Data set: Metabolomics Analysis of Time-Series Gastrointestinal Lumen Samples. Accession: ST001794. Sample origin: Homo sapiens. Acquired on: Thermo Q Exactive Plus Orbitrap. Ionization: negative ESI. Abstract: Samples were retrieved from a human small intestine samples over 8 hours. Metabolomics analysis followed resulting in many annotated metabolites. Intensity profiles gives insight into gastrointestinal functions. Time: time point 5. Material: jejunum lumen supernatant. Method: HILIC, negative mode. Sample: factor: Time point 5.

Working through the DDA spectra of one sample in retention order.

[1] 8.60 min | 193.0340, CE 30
m/z 59.012; 859 [C2H3O2-] | 71.012; 478 [C3H3O2-] | 72.992; 1000 [C2HO3-] | 73.028; 367 [C3H5O2-] | 75.007; 87 [C2H3O3-] | 85.028; 482 [C4H5O2-] | 89.023; 122 [C3H5O3-] | 94.979; 270 | 95.012; 75 [C5H3O2-] | 99.007; 74 [C4H3O3-] | 101.023; 264 [C4H5O3-] | 103.002; 123 [C3H3O4-] | 113.023; 744 [C5H5O3-] | 117.094; 58 | 131.033; 82 [C5H7O4-]
Result: Ion formula C6H9O7-; adduct and structure open. Likely class: Organooxygen compounds.

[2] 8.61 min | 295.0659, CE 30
m/z 59.012; 895 [C2H3O2-] | 71.012; 966 [C3H3O2-] | 72.991; 30 | 85.028; 33 | 89.023; 1000 [C3H5O3-] | 101.023; 253 [C4H5O3-] | 113.023; 289 [C5H5O3-] | 115.002; 241 [C4H3O4-] | 119.034; 112 [C4H7O4-] | 131.034; 42 [C5H7O4-] | 133.013; 767 [C4H5O5-] | 133.049; 118 [C5H9O4-] | 143.033; 83 [C6H7O4-] | 149.044; 27 | 161.044; 88 [C6H9O5-] | 179.055; 340 [C6H11O6-] | 187.022; 38 | 205.034; 135 [C7H9O7-] | 282.110; 20 | 295.066; 92 [C10H15O10- precursor]
Result: Ion formula C10H15O10-; adduct and structure open.

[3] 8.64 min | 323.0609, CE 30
m/z 85.028; 354 [C4H5O2-] | 87.007; 1000 [C3H3O3-] | 99.044; 36 | 101.023; 75 [C4H5O3-] | 127.039; 96 [C6H7O3-] | 130.997; 34 | 198.864; 21 | 216.027; 42 | 323.060; 253 [C11H15O11- precursor]
Result: Likely formula C11H16O11 ([M-H]-, ion C11H15O11-).
Structure candidates for C11H16O11 [M-H]-, most likely first: O=C(O)CC(O)(CC(=O)C(=O)C(O)C(O)C(O)CO)C(=O)O (in silico) (0.06); CC(=O)C(=O)OOC(=O)CC1(O)OC(CO)C(O)C(O)C1O (0.05); none of these (0.89)

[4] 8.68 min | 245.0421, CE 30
m/z 78.957; 267 [O3P-] | 152.994; 847 [C3H6O5P-] | 171.005; 367 [C3H8O6P-] | 245.042; 1000 [C6H14O8P- precursor]
Result: Ion formula C6H14O8P-; adduct and structure open.

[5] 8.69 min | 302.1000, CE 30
m/z 78.957; 119 [O3P-] | 152.994; 81 [C3H6O5P-] | 168.042; 197 [C4H11NO4P-] | 242.079; 1000 [C7H17NO6P-]
Result: Ion formula C9H21NO8P-; adduct and structure open. Likely class: Organic phosphoric acids and derivatives.
Structure candidates, most likely first: Glycero-3-phosphocholine, C[N+](C)(C)CCOP(=O)([O-])OCC(O)CO as [M+HCOO]- (0.28); CN(C)CCOP(=O)(O)OCC(O)CO as [M+CH3COO]- (0.09); beta-glycerylphosphocholine, C[N+](C)(C)CCOP(=O)([O-])OC(CO)CO as [M+HCOO]- (0.05); none of these (0.58)

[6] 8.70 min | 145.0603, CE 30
m/z 84.044; 257 [C4H6NO-] | 127.050; 1000 [C5H7N2O2-] | 128.034; 476 [C5H6NO3-] | 145.060; 537 [C5H9N2O3- precursor]
Result: Likely formula C5H10N2O3 ([M-H]-, ion C5H9N2O3-).
Structure candidates for C5H10N2O3 [M-H]-, most likely first: Glutamine, NC(=O)CCC(N)C(=O)O (0.25); Ala-gly, CC(N)C(=O)NCC(=O)O (0.08); none of these (0.67)

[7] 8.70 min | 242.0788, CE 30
m/z 78.957; 677 [O3P-] | 152.994; 248 [C3H6O5P-] | 168.042; 745 [C4H11NO4P-] | 171.005; 58 [C3H8O6P-] | 242.079; 1000 [C7H17NO6P- precursor]
Result: Ion formula C7H17NO6P-; adduct and structure open.

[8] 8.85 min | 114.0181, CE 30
m/z 55.961; 169 | 70.028; 1000 [C3H4NO-] | 88.040; 153 | 105.102; 162
Result: Likely formula C4H5NO3 ([M-H]-, ion C4H4NO3-).
Structure candidates for C4H5NO3 [M-H]-, most likely first: Maleamic acid, NC(=O)C=CC(=O)O (0.41); 4-oxoazetidine-2-carboxylic acid, O=C1CC(C(=O)O)N1 (0.04); O=C(O)C(=O)N1CC1 (in silico) (0.03); none of these (0.52)
